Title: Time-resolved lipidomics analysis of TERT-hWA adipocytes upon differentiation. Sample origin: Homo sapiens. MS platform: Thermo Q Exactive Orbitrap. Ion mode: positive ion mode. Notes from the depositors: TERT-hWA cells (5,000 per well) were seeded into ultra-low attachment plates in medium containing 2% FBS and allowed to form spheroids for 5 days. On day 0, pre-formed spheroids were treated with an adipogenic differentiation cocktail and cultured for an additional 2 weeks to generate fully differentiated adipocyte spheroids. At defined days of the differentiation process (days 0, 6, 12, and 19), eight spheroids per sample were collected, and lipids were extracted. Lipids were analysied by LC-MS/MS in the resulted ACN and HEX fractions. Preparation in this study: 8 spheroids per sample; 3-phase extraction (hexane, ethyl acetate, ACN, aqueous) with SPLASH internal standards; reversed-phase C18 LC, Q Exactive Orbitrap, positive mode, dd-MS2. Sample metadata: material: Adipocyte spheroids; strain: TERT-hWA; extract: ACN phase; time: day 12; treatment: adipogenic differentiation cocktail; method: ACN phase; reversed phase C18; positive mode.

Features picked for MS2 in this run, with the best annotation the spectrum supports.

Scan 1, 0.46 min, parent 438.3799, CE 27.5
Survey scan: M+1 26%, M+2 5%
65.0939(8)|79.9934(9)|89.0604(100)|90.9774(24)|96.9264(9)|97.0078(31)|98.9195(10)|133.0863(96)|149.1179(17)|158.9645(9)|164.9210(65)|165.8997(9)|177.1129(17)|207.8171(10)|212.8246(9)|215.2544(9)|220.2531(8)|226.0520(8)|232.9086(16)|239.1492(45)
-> C23H52NO6+; most likely C23H48O6 as [M+NH4]+. No structure assigned. Confidence 0.93.
Chance of each structure for C23H48O6 [M+NH4]+: 2-[2-[2-[2-(2-tridecoxyethoxy)ethoxy]ethoxy]ethoxy]ethanol, CCCCCCCCCCCCCOCCOCCOCCOCCOCCO, p=0.31; CCCCCCCCCCCC(C)OCCOCCOCCOCCOCCO (in silico), p=0.05; something else, p=0.64
Annotated peaks: 149.1179 = C7H17O3+; 239.1492 = C10H23O6+

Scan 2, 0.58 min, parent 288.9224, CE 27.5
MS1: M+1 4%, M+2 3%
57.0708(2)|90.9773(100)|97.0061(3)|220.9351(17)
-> No annotation.

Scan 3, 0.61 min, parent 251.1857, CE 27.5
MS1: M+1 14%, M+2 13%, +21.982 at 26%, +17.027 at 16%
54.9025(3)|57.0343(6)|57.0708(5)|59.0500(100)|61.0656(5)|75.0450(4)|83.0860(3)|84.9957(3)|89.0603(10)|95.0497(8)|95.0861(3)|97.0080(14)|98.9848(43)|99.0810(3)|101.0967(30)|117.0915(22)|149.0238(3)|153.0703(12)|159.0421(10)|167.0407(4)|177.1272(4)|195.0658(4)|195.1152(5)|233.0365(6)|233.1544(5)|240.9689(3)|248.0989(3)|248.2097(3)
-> C12H27O5+; most likely C12H26O5 as [M+H]+. No structure assigned. Confidence 0.97.
Chance of each structure for C12H26O5 [M+H]+: Tetrapropylene glycol, CC(O)COC(C)COC(C)COC(C)CO, p=0.31; 1-[2-[2-(2-hydroxypropoxy)propoxy]propoxy]propan-2-ol, CC(O)COCC(C)OCC(C)OCC(C)O, p=0.06; 3-[3-[3-(3-hydroxypropoxy)propoxy]propoxy]propan-1-ol, OCCCOCCCOCCCOCCCO, p=0.05; CC(O)COC(C)COCC(C)OCC(C)O, p=0.03; something else, p=0.55
Annotated peaks: 57.0343 = C3H5O+; 57.0708 = C4H9+; 59.0500 = C3H7O+; 61.0656 = C3H9O+; 89.0603 = C4H9O2+; 95.0497 = C6H7O+; 101.0967 = C6H13O+; 117.0915 = C6H13O2+

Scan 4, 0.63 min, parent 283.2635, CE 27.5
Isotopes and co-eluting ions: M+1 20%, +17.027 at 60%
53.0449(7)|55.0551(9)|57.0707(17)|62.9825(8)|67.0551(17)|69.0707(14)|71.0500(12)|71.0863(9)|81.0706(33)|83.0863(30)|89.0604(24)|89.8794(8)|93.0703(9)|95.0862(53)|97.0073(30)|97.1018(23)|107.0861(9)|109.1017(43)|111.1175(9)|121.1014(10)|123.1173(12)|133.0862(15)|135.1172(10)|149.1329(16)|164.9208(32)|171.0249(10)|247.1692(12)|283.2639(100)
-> C18H35O2+; most likely C18H34O2 as [M+H]+. No structure assigned. Confidence 0.91.
Annotated peaks: 55.0551 = C4H7+; 57.0707 = C4H9+; 67.0551 = C5H7+; 69.0707 = C5H9+; 71.0500 = C4H7O+; 71.0863 = C5H11+; 81.0706 = C6H9+; 83.0863 = C6H11+; 93.0703 = C7H9+; 95.0862 = C7H11+; 97.1018 = C7H13+; 107.0861 = C8H11+; 109.1017 = C8H13+; 111.1175 = C8H15+; 121.1014 = C9H13+; 123.1173 = C9H15+; 135.1172 = C10H15+; 149.1329 = C11H17+; 283.2639 = C18H35O2+ (precursor)

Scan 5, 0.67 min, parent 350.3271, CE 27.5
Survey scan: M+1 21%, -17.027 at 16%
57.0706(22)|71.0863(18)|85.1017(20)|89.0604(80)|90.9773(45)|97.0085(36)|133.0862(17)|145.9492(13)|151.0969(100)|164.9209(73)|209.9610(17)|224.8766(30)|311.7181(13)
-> C19H44NO4+; most likely C19H40O4 as [M+NH4]+. No structure assigned. Confidence 0.91.
Chance of each structure for C19H40O4 [M+NH4]+: 2-[2-(2-tridecoxyethoxy)ethoxy]ethanol, CCCCCCCCCCCCCOCCOCCOCCO, p=0.49; 2-[2-(2-tridecan-2-yloxyethoxy)ethoxy]ethanol, CCCCCCCCCCCC(C)OCCOCCOCCO, p=0.05; something else, p=0.46
Annotated peaks: 57.0706 = C4H9+; 71.0863 = C5H11+; 85.1017 = C6H13+; 151.0969 = C6H15O4+

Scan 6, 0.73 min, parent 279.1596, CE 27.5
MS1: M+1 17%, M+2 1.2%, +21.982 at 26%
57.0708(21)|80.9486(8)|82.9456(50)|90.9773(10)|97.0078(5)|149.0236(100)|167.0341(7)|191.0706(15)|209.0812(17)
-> C16H23O4+; most likely C16H22O4 as [M+H]+. No structure assigned. Class: Benzene and substituted derivatives. Confidence 0.93.
Chance of each structure for C16H22O4 [M+H]+: Dibutyl phthalate, CCCCOC(=O)c1ccccc1C(=O)OCCCC, p=0.30; Diisobutyl phthalate, CC(C)COC(=O)c1ccccc1C(=O)OCC(C)C, p=0.12; something else, p=0.58
Annotated peaks: 57.0708 = C4H9+; 149.0236 = C8H5O3+; 167.0341 = C8H7O4+; 191.0706 = C11H11O3+; 209.0812 = C11H13O4+

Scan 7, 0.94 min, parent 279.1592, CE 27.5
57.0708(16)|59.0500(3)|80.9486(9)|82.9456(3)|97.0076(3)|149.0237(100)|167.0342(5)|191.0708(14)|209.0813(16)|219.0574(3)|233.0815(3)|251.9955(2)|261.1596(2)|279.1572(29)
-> C16H23O4+; most likely C16H22O4 as [M+H]+. No structure assigned. Confidence 0.94.
Chance of each structure for C16H22O4 [M+H]+: 2-O-pentan-2-yl 1-O-propyl benzene-1,2-dicarboxylate, CCCOC(=O)c1ccccc1C(=O)OC(C)CCC, p=0.06; Dibutyl phthalate, CCCCOC(=O)c1ccccc1C(=O)OCCCC, p=0.04; Diisobutyl phthalate, CC(C)COC(=O)c1ccccc1C(=O)OCC(C)C, p=0.03; something else, p=0.87
Annotated peaks: 57.0708 = C4H9+; 149.0237 = C8H5O3+; 167.0342 = C8H7O4+; 191.0708 = C11H11O3+; 209.0813 = C11H13O4+; 279.1572 = C16H23O4+ (precursor)

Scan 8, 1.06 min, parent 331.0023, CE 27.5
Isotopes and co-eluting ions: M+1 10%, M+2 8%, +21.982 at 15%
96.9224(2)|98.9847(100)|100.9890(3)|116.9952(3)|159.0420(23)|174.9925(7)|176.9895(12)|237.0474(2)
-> No confident match or formula.

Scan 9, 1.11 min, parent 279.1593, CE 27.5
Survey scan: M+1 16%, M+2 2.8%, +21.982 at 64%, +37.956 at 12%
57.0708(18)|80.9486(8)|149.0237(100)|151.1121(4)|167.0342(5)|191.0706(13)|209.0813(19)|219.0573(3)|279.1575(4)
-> C16H23O4+; most likely C16H22O4 as [M+H]+. No structure assigned. Confidence 0.95.
Chance of each structure for C16H22O4 [M+H]+: 2-O-pentan-2-yl 1-O-propyl benzene-1,2-dicarboxylate, CCCOC(=O)c1ccccc1C(=O)OC(C)CCC, p=0.06; Dibutyl phthalate, CCCCOC(=O)c1ccccc1C(=O)OCCCC, p=0.04; Diisobutyl phthalate, CC(C)COC(=O)c1ccccc1C(=O)OCC(C)C, p=0.03; something else, p=0.87
Annotated peaks: 57.0708 = C4H9+; 149.0237 = C8H5O3+; 167.0342 = C8H7O4+; 191.0706 = C11H11O3+; 209.0813 = C11H13O4+; 279.1575 = C16H23O4+ (precursor)

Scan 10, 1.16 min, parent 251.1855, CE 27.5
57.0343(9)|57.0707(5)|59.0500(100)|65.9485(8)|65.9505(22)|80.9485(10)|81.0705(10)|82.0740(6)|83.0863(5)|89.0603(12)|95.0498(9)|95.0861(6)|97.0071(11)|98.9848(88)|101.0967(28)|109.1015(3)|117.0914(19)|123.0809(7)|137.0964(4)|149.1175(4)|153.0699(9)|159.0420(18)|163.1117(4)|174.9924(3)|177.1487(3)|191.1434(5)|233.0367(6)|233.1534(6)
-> C12H27O5+; most likely C12H26O5 as [M+H]+. No structure assigned. Confidence 0.95.
Chance of each structure for C12H26O5 [M+H]+: Tetrapropylene glycol, CC(O)COC(C)COC(C)COC(C)CO, p=0.31; 1-[2-[2-(2-hydroxypropoxy)propoxy]propoxy]propan-2-ol, CC(O)COCC(C)OCC(C)OCC(C)O, p=0.06; 3-[3-[3-(3-hydroxypropoxy)propoxy]propoxy]propan-1-ol, OCCCOCCCOCCCOCCCO, p=0.05; CC(O)COC(C)COCC(C)OCC(C)O, p=0.03; something else, p=0.55
Annotated peaks: 57.0343 = C3H5O+; 57.0707 = C4H9+; 59.0500 = C3H7O+; 81.0705 = C6H9+; 83.0863 = C6H11+; 89.0603 = C4H9O2+; 95.0498 = C6H7O+; 95.0861 = C7H11+; 101.0967 = C6H13O+; 117.0914 = C6H13O2+; 123.0809 = C8H11O+; 137.0964 = C9H13O+; 163.1117 = C11H15O+

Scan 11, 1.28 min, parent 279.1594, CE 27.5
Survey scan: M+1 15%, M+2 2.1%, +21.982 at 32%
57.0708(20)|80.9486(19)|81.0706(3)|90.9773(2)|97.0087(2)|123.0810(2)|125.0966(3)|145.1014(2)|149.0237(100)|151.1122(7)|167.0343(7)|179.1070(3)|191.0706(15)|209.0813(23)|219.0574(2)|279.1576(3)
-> C16H23O4+; most likely C16H22O4 as [M+H]+. No structure assigned. Confidence 0.95.
Chance of each structure for C16H22O4 [M+H]+: 2-O-pentan-2-yl 1-O-propyl benzene-1,2-dicarboxylate, CCCOC(=O)c1ccccc1C(=O)OC(C)CCC, p=0.06; Dibutyl phthalate, CCCCOC(=O)c1ccccc1C(=O)OCCCC, p=0.04; Diisobutyl phthalate, CC(C)COC(=O)c1ccccc1C(=O)OCC(C)C, p=0.03; something else, p=0.87
Annotated peaks: 57.0708 = C4H9+; 149.0237 = C8H5O3+; 151.1122 = C10H15O+; 167.0343 = C8H7O4+; 191.0706 = C11H11O3+; 209.0813 = C11H13O4+; 279.1576 = C16H23O4+ (precursor)

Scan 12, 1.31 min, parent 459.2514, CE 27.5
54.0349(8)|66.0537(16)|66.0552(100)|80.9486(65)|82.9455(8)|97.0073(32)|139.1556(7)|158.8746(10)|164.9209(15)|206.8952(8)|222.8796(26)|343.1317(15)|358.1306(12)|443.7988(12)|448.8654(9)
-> No confident match or formula.
